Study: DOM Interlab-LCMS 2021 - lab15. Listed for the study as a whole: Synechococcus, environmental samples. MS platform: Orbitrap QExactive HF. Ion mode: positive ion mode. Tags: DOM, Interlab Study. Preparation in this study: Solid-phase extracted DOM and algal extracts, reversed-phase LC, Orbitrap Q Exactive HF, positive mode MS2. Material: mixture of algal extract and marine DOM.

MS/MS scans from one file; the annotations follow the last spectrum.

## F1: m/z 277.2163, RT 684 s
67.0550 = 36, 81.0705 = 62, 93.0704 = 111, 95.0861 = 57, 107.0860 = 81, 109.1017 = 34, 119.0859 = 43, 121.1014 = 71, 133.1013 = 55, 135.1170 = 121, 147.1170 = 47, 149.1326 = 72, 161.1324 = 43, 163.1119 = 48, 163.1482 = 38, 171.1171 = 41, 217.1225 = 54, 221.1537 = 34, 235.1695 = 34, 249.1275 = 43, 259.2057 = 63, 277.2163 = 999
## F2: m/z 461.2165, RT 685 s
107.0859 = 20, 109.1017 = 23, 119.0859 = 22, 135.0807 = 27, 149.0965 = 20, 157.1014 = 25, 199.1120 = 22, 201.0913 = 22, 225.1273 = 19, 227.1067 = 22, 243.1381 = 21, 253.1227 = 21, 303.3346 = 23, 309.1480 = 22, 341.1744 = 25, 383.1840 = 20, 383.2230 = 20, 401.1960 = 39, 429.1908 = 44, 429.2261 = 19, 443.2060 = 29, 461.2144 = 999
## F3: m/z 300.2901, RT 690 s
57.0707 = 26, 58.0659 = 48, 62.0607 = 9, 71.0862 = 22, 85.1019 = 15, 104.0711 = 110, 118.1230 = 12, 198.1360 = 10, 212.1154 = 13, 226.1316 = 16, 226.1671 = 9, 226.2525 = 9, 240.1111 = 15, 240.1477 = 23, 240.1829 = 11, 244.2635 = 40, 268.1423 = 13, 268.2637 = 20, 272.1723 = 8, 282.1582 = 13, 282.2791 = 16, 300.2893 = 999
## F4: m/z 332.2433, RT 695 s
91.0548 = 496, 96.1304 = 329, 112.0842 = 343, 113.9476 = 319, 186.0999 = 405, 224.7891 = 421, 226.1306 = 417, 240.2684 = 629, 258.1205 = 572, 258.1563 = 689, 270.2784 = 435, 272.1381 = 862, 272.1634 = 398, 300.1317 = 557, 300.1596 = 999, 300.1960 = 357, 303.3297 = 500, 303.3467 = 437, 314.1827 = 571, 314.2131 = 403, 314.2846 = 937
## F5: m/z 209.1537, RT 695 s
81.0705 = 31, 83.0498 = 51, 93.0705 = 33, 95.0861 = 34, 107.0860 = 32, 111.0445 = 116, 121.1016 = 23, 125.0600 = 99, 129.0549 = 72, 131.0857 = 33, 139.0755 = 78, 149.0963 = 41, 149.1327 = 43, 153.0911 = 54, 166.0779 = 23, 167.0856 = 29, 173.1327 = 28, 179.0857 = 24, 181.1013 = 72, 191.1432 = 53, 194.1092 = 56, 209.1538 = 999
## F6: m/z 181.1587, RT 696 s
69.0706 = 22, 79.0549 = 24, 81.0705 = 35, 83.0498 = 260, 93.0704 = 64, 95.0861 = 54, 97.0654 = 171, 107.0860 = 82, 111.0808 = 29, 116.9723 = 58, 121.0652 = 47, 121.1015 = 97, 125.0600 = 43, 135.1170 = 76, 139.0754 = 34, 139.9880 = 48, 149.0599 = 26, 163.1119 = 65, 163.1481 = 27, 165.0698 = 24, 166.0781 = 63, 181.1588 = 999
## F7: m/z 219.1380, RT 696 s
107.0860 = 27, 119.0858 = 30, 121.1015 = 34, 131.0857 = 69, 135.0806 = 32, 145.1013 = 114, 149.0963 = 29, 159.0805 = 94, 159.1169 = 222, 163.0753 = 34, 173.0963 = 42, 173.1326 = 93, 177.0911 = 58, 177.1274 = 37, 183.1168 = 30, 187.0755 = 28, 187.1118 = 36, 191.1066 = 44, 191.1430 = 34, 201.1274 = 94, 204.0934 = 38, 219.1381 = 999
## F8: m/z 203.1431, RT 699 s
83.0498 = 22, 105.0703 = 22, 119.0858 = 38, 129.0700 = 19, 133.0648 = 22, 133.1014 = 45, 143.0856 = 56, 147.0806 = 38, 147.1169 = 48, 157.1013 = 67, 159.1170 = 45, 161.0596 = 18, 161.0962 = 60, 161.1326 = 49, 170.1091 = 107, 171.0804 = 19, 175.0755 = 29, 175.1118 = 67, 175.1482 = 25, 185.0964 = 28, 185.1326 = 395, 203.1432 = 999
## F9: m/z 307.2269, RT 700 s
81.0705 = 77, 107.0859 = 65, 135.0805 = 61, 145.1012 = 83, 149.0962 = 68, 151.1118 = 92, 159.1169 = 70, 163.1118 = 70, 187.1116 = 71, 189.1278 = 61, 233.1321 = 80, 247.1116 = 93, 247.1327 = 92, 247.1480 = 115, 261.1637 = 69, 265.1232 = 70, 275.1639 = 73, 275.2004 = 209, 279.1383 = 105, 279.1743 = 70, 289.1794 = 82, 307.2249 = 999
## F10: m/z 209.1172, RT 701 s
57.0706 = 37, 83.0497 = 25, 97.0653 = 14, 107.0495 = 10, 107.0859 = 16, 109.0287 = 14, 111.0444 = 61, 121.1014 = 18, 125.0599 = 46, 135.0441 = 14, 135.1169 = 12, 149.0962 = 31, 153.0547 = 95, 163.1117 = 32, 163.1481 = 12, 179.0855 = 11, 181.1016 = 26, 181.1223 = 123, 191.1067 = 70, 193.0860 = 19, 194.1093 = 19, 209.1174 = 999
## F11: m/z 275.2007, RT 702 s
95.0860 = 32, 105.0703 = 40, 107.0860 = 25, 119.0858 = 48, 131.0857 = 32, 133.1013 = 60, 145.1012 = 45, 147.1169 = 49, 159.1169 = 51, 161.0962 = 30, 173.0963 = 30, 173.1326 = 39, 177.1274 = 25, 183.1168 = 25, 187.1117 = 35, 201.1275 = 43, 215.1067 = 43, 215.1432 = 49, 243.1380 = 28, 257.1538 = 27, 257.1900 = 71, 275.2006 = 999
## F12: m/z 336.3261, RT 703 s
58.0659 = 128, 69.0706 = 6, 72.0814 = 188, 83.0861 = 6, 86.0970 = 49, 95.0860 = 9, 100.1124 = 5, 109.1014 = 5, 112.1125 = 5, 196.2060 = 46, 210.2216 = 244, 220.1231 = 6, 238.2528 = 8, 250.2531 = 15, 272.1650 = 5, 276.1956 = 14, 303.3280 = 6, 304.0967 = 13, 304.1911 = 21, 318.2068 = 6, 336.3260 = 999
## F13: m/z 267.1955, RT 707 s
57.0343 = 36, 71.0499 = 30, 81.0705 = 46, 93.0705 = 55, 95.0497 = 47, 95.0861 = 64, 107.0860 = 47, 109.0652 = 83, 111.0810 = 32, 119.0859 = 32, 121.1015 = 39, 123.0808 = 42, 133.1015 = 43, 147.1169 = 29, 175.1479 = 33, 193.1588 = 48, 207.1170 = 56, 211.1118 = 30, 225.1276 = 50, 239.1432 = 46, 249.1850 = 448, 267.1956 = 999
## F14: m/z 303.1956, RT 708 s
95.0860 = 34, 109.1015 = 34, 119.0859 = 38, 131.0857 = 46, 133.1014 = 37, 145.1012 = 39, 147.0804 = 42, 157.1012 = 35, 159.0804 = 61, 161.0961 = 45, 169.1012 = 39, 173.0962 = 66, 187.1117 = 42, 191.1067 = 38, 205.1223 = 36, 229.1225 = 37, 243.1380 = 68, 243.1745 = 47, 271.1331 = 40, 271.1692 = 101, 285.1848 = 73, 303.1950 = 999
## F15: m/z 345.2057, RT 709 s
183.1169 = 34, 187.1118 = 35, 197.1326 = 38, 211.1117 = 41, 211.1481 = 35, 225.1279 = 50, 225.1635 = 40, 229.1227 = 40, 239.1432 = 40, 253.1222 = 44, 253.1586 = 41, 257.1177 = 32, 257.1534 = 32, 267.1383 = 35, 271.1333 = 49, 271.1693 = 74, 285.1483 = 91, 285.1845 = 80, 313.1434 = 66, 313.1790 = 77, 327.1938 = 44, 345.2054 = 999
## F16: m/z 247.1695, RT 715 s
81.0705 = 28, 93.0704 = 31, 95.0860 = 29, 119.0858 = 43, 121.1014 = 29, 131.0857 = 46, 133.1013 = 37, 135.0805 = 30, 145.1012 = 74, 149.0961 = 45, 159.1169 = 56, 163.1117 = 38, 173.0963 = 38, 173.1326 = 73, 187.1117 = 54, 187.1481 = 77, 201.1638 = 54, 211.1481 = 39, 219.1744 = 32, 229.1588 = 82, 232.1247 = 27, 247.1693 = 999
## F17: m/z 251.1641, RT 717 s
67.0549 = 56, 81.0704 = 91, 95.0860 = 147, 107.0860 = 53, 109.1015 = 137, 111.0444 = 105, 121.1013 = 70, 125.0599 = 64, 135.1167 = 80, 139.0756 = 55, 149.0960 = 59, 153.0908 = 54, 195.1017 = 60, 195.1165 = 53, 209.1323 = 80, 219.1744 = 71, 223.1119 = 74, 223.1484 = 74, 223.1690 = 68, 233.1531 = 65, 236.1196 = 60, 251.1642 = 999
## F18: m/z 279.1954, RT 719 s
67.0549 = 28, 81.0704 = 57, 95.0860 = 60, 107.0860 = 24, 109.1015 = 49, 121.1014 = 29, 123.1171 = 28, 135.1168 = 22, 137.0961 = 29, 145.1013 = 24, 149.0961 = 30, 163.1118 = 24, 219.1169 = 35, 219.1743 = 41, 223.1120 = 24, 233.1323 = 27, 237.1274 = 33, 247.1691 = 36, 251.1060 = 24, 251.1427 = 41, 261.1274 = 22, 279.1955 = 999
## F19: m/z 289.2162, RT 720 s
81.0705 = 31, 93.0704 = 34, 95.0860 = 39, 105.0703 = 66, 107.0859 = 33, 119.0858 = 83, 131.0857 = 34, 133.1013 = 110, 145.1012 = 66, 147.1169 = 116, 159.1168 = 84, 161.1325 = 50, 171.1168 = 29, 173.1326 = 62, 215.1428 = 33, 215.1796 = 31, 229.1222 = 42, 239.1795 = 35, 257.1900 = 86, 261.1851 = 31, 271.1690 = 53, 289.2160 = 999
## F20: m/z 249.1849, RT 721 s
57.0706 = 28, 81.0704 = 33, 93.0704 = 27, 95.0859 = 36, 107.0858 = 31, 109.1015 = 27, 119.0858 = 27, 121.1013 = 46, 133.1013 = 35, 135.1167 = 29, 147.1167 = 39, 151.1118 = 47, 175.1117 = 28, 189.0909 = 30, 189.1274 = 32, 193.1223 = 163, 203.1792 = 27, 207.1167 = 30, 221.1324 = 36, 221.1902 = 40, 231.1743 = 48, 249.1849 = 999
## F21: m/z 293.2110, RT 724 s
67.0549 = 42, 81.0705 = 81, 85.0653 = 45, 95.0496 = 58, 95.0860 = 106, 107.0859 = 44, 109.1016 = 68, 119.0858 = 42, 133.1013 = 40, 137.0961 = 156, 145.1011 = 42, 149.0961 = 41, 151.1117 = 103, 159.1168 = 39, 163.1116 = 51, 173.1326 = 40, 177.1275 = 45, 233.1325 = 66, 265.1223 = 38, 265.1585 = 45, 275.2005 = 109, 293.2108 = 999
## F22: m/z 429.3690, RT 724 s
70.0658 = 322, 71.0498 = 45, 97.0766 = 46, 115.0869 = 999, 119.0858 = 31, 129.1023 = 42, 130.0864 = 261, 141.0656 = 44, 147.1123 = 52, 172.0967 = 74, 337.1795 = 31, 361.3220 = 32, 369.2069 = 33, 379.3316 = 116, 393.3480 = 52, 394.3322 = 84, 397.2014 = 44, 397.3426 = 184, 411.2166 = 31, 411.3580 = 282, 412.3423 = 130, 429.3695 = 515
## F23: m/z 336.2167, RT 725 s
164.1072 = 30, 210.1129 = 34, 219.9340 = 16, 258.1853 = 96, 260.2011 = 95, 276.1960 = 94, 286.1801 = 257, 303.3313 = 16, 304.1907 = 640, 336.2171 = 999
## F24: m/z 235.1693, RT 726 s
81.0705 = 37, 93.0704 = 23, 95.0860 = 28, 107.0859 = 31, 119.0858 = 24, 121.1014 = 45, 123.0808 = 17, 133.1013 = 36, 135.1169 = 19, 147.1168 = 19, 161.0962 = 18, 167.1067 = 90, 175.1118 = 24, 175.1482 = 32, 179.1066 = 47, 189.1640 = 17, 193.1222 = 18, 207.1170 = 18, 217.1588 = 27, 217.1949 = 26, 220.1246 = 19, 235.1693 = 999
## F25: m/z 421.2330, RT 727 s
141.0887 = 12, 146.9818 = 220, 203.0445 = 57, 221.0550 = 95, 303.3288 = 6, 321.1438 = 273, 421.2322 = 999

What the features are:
F1 (277.2163): The ion is C18H29O2+.
Peaks: 67.0550: C5H7+ | 81.0705: C6H9+ | 93.0704: C7H9+ | 95.0861: C7H11+ | 107.0860: C8H11+ | 109.1017: C8H13+ | 119.0859: C9H11+ | 121.1014: C9H13+ | 133.1013: C10H13+ | 135.1170: C10H15+ | 147.1170: C11H15+ | 149.1326: C11H17+ | 161.1324: C12H17+ | 163.1119: C11H15O+ | 163.1482: C12H19+ | 221.1537: C14H21O2+ loss of C4H8 | 235.1695: C15H23O2+ loss of C3H6 | 259.2057: C18H27O+ loss of H2O | 277.2163: C18H29O2+ precursor
F2 (461.2165): Unassigned.
F3 (300.2901): The ion is C18H38NO2+.
Peaks: 57.0707: C4H9+ | 58.0659: C3H8N+ | 62.0607: C2H8NO+ | 71.0862: C5H11+ | 85.1019: C6H13+ | 104.0711: C4H10NO2+ | 118.1230: C6H16NO+ | 226.2525: C15H32N+ loss of C3H6O2 | 244.2635: C15H34NO+ loss of C3H4O | 268.2637: C17H34NO+ loss of CH4O | 282.2791: C18H36NO+ loss of H2O | 300.2893: C18H38NO2+ precursor
F4 (332.2433): Not annotated.
F5 (209.1537): The ion is C13H21O2+.
Peaks: 81.0705: C6H9+ | 83.0498: C5H7O+ | 93.0705: C7H9+ | 95.0861: C7H11+ | 107.0860: C8H11+ | 111.0445: C6H7O2+ loss of C7H14 | 121.1016: C9H13+ loss of C4H8O2 | 125.0600: C7H9O2+ loss of C6H12 | 131.0857: C10H11+ loss of C3H10O2 | 139.0755: C8H11O2+ loss of C5H10 | 149.0963: C10H13O+ loss of C3H8O | 149.1327: C11H17+ loss of C2H4O2 | 153.0911: C9H13O2+ loss of C4H8 | 173.1327: C13H17+ loss of 2 H2O | 191.1432: C13H19O+ loss of H2O | 209.1538: C13H21O2+ precursor
F6 (181.1587): The ion is C12H21O+.
Peaks: 69.0706: C5H9+ | 79.0549: C6H7+ | 81.0705: C6H9+ | 83.0498: C5H7O+ loss of C7H14 | 93.0704: C7H9+ loss of C5H12O | 95.0861: C7H11+ loss of C5H10O | 97.0654: C6H9O+ loss of C6H12 | 107.0860: C8H11+ loss of C4H10O | 111.0808: C7H11O+ loss of C5H10 | 121.1015: C9H13+ loss of C3H8O | 135.1170: C10H15+ loss of C2H6O | 163.1481: C12H19+ loss of H2O | 181.1588: C12H21O+ precursor
F7 (219.1380): The ion is C14H19O2+.
Peaks: 107.0860: C8H11+ | 119.0858: C9H11+ | 121.1015: C9H13+ loss of C5H6O2 | 131.0857: C10H11+ loss of C4H8O2 | 135.0806: C9H11O+ loss of C5H8O | 145.1013: C11H13+ loss of C3H6O2 | 149.0963: C10H13O+ loss of C4H6O | 159.0805: C11H11O+ loss of C3H8O | 159.1169: C12H15+ loss of C2H4O2 | 163.0753: C10H11O2+ loss of C4H8 | 173.0963: C12H13O+ loss of C2H6O | 173.1326: C13H17+ loss of CH2O2 | 177.0911: C11H13O2+ loss of C3H6 | 177.1274: C12H17O+ loss of C2H2O | 183.1168: C14H15+ loss of 2 H2O | 187.1118: C13H15O+ loss of CH4O | 191.1066: C12H15O2+ loss of C2H4 | 191.1430: C13H19O+ loss of CO | 201.1274: C14H17O+ loss of H2O | 219.1381: C14H19O2+ precursor
F8 (203.1431): The ion is C14H19O+.
Peaks: 83.0498: C5H7O+ | 105.0703: C8H9+ loss of C6H10O | 119.0858: C9H11+ loss of C5H8O | 129.0700: C10H9+ loss of C4H10O | 133.0648: C9H9O+ loss of C5H10 | 133.1014: C10H13+ loss of C4H6O | 143.0856: C11H11+ loss of C3H8O | 147.0806: C10H11O+ loss of C4H8 | 147.1169: C11H15+ loss of C3H4O | 157.1013: C12H13+ loss of C2H6O | 159.1170: C12H15+ loss of C2H4O | 161.0962: C11H13O+ loss of C3H6 | 161.1326: C12H17+ loss of C2H2O | 170.1091: C13H14+• | 175.1118: C12H15O+ loss of C2H4 | 175.1482: C13H19+ loss of CO | 185.1326: C14H17+ loss of H2O | 203.1432: C14H19O+ precursor
F9 (307.2269): The ion is C19H31O3+.
Peaks: 81.0705: C6H9+ | 107.0859: C8H11+ | 135.0805: C9H11O+ | 145.1012: C11H13+ | 149.0962: C10H13O+ | 151.1118: C10H15O+ | 159.1169: C12H15+ | 163.1118: C11H15O+ | 189.1278: C13H17O+ | 275.2004: C18H27O2+ loss of CH4O | 307.2249: C19H31O3+ precursor
Chance of each structure for C19H30O3 [M+H]+: CC12CC(O)C3C(CCC4CC(O)CCC43C)C1CCC2=O (0.23) | Oxandrolone, CC12COC(=O)CC1CCC1C2CCC2(C)C1CCC2(C)O (0.16) | 3,17-Dihydroxyandrostan-11-one #, CC12CC(=O)C3C(CCC4CC(O)CCC43C)C1CCC2O (0.07) | CCCCCCC=CC1=C(CCCCC(=O)OC)C(=O)CC1 (0.03) | not listed (0.51)
F10 (209.1172): The ion is C12H17O3+.
Peaks: 57.0706: C4H9+ | 83.0497: C5H7O+ | 97.0653: C6H9O+ | 107.0495: C7H7O+ | 107.0859: C8H11+ | 109.0287: C6H5O2+ | 111.0444: C6H7O2+ loss of C6H10O | 121.1014: C9H13+ loss of C3H4O3 | 125.0599: C7H9O2+ loss of C5H8O | 135.0441: C8H7O2+ loss of C4H10O | 135.1169: C10H15+ loss of C2H2O3 | 149.0962: C10H13O+ loss of C2H4O2 | 153.0547: C8H9O3+ loss of C4H8 | 163.1117: C11H15O+ loss of CH2O2 | 181.1223: C11H17O2+ loss of CO | 191.1067: C12H15O2+ loss of H2O | 193.0860: C11H13O3+ loss of CH4 | 209.1174: C12H17O3+ precursor
F11 (275.2007): The ion is C18H27O2+.
Peaks: 95.0860: C7H11+ | 105.0703: C8H9+ | 107.0860: C8H11+ | 119.0858: C9H11+ | 131.0857: C10H11+ | 133.1013: C10H13+ | 145.1012: C11H13+ | 147.1169: C11H15+ | 159.1169: C12H15+ | 161.0962: C11H13O+ | 173.0963: C12H13O+ | 173.1326: C13H17+ | 177.1274: C12H17O+ loss of C6H10O | 187.1117: C13H15O+ loss of C5H12O | 201.1275: C14H17O+ loss of C4H10O | 215.1432: C15H19O+ loss of C3H8O | 257.1900: C18H25O+ loss of H2O | 275.2006: C18H27O2+ precursor
F12 (336.3261): Tentative composition C22H42NO+.
Peaks: 58.0659: C3H8N+ | 72.0814: C4H10N+ | 86.0970: C5H12N+ | 196.2060: C13H26N+ | 210.2216: C14H28N+ | 250.2531: C17H32N+ loss of C5H10O | 336.3260: C22H42NO+ precursor
F13 (267.1955): The ion is C16H27O3+.
Peaks: 57.0343: C3H5O+ | 71.0499: C4H7O+ | 81.0705: C6H9+ | 93.0705: C7H9+ | 95.0497: C6H7O+ | 95.0861: C7H11+ | 107.0860: C8H11+ | 109.0652: C7H9O+ | 111.0810: C7H11O+ | 119.0859: C9H11+ | 121.1015: C9H13+ | 123.0808: C8H11O+ | 133.1015: C10H13+ | 147.1169: C11H15+ | 175.1479: C13H19+ loss of C3H8O3 | 193.1588: C13H21O+ loss of C3H6O2 | 249.1850: C16H25O2+ loss of H2O | 267.1956: C16H27O3+ precursor
F14 (303.1956): The ion is C19H27O3+.
Peaks: 95.0860: C7H11+ | 109.1015: C8H13+ | 119.0859: C9H11+ | 131.0857: C10H11+ | 133.1014: C10H13+ | 145.1012: C11H13+ | 147.0804: C10H11O+ | 157.1012: C12H13+ | 159.0804: C11H11O+ | 161.0961: C11H13O+ | 169.1012: C13H13+ | 173.0962: C12H13O+ | 187.1117: C13H15O+ | 191.1067: C12H15O2+ | 205.1223: C13H17O2+ loss of C6H10O | 229.1225: C15H17O2+ loss of C4H10O | 243.1380: C16H19O2+ loss of C3H8O | 243.1745: C17H23O+ loss of C2H4O2 | 271.1692: C18H23O2+ loss of CH4O | 285.1848: C19H25O2+ loss of H2O | 303.1950: C19H27O3+ precursor
F15 (345.2057): The ion is C21H29O4+.
Peaks: 183.1169: C14H15+ | 187.1118: C13H15O+ | 197.1326: C15H17+ | 211.1117: C15H15O+ | 211.1481: C16H19+ | 225.1279: C16H17O+ | 225.1635: C17H21+ | 229.1227: C15H17O2+ | 239.1432: C17H19O+ | 253.1586: C18H21O+ loss of C3H8O3 | 257.1177: C16H17O3+ loss of C5H12O | 257.1534: C17H21O2+ loss of C4H8O2 | 267.1383: C18H19O2+ loss of C3H10O2 | 271.1333: C17H19O3+ loss of C4H10O | 271.1693: C18H23O2+ loss of C3H6O2 | 285.1483: C18H21O3+ loss of C3H8O | 285.1845: C19H25O2+ loss of C2H4O2 | 345.2054: C21H29O4+ precursor
F16 (247.1695): The ion is C16H23O2+.
Peaks: 81.0705: C6H9+ | 93.0704: C7H9+ | 95.0860: C7H11+ | 119.0858: C9H11+ | 121.1014: C9H13+ | 131.0857: C10H11+ | 133.1013: C10H13+ | 135.0805: C9H11O+ | 145.1012: C11H13+ | 149.0961: C10H13O+ loss of C6H10O | 159.1169: C12H15+ loss of C4H8O2 | 163.1117: C11H15O+ loss of C5H8O | 173.0963: C12H13O+ loss of C4H10O | 173.1326: C13H17+ loss of C3H6O2 | 187.1117: C13H15O+ loss of C3H8O | 187.1481: C14H19+ loss of C2H4O2 | 201.1638: C15H21+ loss of CH2O2 | 211.1481: C16H19+ loss of 2 H2O | 219.1744: C15H23O+ loss of CO | 229.1588: C16H21O+ loss of H2O | 247.1693: C16H23O2+ precursor
F17 (251.1641): The ion is C15H23O3+.
Peaks: 67.0549: C5H7+ | 81.0704: C6H9+ | 95.0860: C7H11+ | 107.0860: C8H11+ | 109.1015: C8H13+ | 111.0444: C6H7O2+ | 121.1013: C9H13+ | 125.0599: C7H9O2+ | 135.1167: C10H15+ | 139.0756: C8H11O2+ | 149.0960: C10H13O+ | 153.0908: C9H13O2+ loss of C6H10O | 195.1017: C11H15O3+ loss of C4H8 | 223.1690: C14H23O2+ loss of CO | 233.1531: C15H21O2+ loss of H2O | 251.1642: C15H23O3+ precursor
F18 (279.1954): The ion is C17H27O3+.
Peaks: 67.0549: C5H7+ | 81.0704: C6H9+ | 95.0860: C7H11+ | 107.0860: C8H11+ | 109.1015: C8H13+ | 121.1014: C9H13+ | 123.1171: C9H15+ | 135.1168: C10H15+ | 137.0961: C9H13O+ | 145.1013: C11H13+ | 149.0961: C10H13O+ | 163.1118: C11H15O+ | 219.1743: C15H23O+ loss of C2H4O2 | 247.1691: C16H23O2+ loss of CH4O | 279.1955: C17H27O3+ precursor
F19 (289.2162): The ion is C19H29O2+.
Peaks: 81.0705: C6H9+ | 93.0704: C7H9+ | 95.0860: C7H11+ | 105.0703: C8H9+ | 107.0859: C8H11+ | 119.0858: C9H11+ | 131.0857: C10H11+ | 133.1013: C10H13+ | 145.1012: C11H13+ | 147.1169: C11H15+ | 159.1168: C12H15+ | 161.1325: C12H17+ | 171.1168: C13H15+ | 173.1326: C13H17+ | 215.1428: C15H19O+ loss of C4H10O | 215.1796: C16H23+ loss of C3H6O2 | 239.1795: C18H23+ loss of CH6O2 | 257.1900: C18H25O+ loss of CH4O | 261.1851: C17H25O2+ loss of C2H4 | 289.2160: C19H29O2+ precursor
F20 (249.1849): The ion is C16H25O2+.
Peaks: 57.0706: C4H9+ | 81.0704: C6H9+ | 93.0704: C7H9+ | 95.0859: C7H11+ | 107.0858: C8H11+ | 109.1015: C8H13+ | 119.0858: C9H11+ | 121.1013: C9H13+ | 133.1013: C10H13+ | 135.1167: C10H15+ | 147.1167: C11H15+ | 151.1118: C10H15O+ loss of C6H10O | 175.1117: C12H15O+ loss of C4H10O | 189.1274: C13H17O+ loss of C3H8O | 193.1223: C12H17O2+ loss of C4H8 | 203.1792: C15H23+ loss of CH2O2 | 221.1902: C15H25O+ loss of CO | 231.1743: C16H23O+ loss of H2O | 249.1849: C16H25O2+ precursor
F21 (293.2110): The ion is C18H29O3+.
Peaks: 67.0549: C5H7+ | 81.0705: C6H9+ | 85.0653: C5H9O+ | 95.0496: C6H7O+ | 95.0860: C7H11+ | 107.0859: C8H11+ | 109.1016: C8H13+ | 119.0858: C9H11+ | 133.1013: C10H13+ | 137.0961: C9H13O+ | 145.1011: C11H13+ | 149.0961: C10H13O+ | 151.1117: C10H15O+ | 159.1168: C12H15+ | 163.1116: C11H15O+ | 173.1326: C13H17+ | 177.1275: C12H17O+ | 275.2005: C18H27O2+ loss of H2O | 293.2108: C18H29O3+ precursor
F22 (429.3690): C24H49N2O4+ fits the precursor and fragments; [M+H]+ of C24H48N2O4. Structure not assigned.
Peaks: 70.0658: C4H8N+ | 71.0498: C4H7O+ | 97.0766: C5H9N2+ | 115.0869: C5H11N2O+ | 129.1023: C6H13N2O+ | 130.0864: C6H12NO2+ | 141.0656: C6H9N2O2+ | 147.1123: C6H15N2O2+ | 172.0967: C8H14NO3+ | 379.3316: C23H43N2O2+ loss of CH6O2 | 393.3480: C24H45N2O2+ loss of 2 H2O | 394.3322: C24H44NO3+ loss of H2O + NH3 | 397.3426: C23H45N2O3+ loss of CH4O | 411.3580: C24H47N2O3+ loss of H2O | 412.3423: C24H46NO4+ loss of NH3 | 429.3695: C24H49N2O4+ precursor
F23 (336.2167): The ion is C19H30NO4+.
Peaks: 164.1072: C10H14NO+ | 210.1129: C11H16NO3+ | 258.1853: C17H24NO+ loss of C2H6O3 | 260.2011: C17H26NO+ loss of C2H4O3 | 276.1960: C17H26NO2+ loss of C2H4O2 | 286.1801: C18H24NO2+ loss of CH6O2 | 304.1907: C18H26NO3+ loss of CH4O | 336.2171: C19H30NO4+ precursor
F24 (235.1693): The ion is C15H23O2+.
Peaks: 81.0705: C6H9+ | 93.0704: C7H9+ | 95.0860: C7H11+ | 107.0859: C8H11+ | 119.0858: C9H11+ | 121.1014: C9H13+ | 123.0808: C8H11O+ | 133.1013: C10H13+ | 135.1169: C10H15+ | 147.1168: C11H15+ loss of C4H8O2 | 161.0962: C11H13O+ loss of C4H10O | 167.1067: C10H15O2+ loss of C5H8 | 175.1118: C12H15O+ loss of C3H8O | 175.1482: C13H19+ loss of C2H4O2 | 179.1066: C11H15O2+ loss of C4H8 | 189.1640: C14H21+ loss of CH2O2 | 193.1222: C12H17O2+ loss of C3H6 | 217.1588: C15H21O+ loss of H2O | 235.1693: C15H23O2+ precursor
F25 (421.2330): C18H39NaO7P+; most likely C18H39O7P as [M+Na]+. No structure assigned. Likely class: Organic phosphoric acids and derivatives.
Peaks: 141.0887: C6H14NaO2+ | 146.9818: C2H5NaO4P+ | 203.0445: C6H13NaO4P+ | 221.0550: C6H15NaO5P+ | 321.1438: C12H27NaO6P+ | 421.2322: C18H39NaO7P+ precursor
Chance of each structure for C18H39O7P [M+Na]+: Tri(butoxyethyl)phosphate, CCCCOCCOP(=O)(OCCOCCCC)OCCOCCCC (0.17) | not listed (0.83)
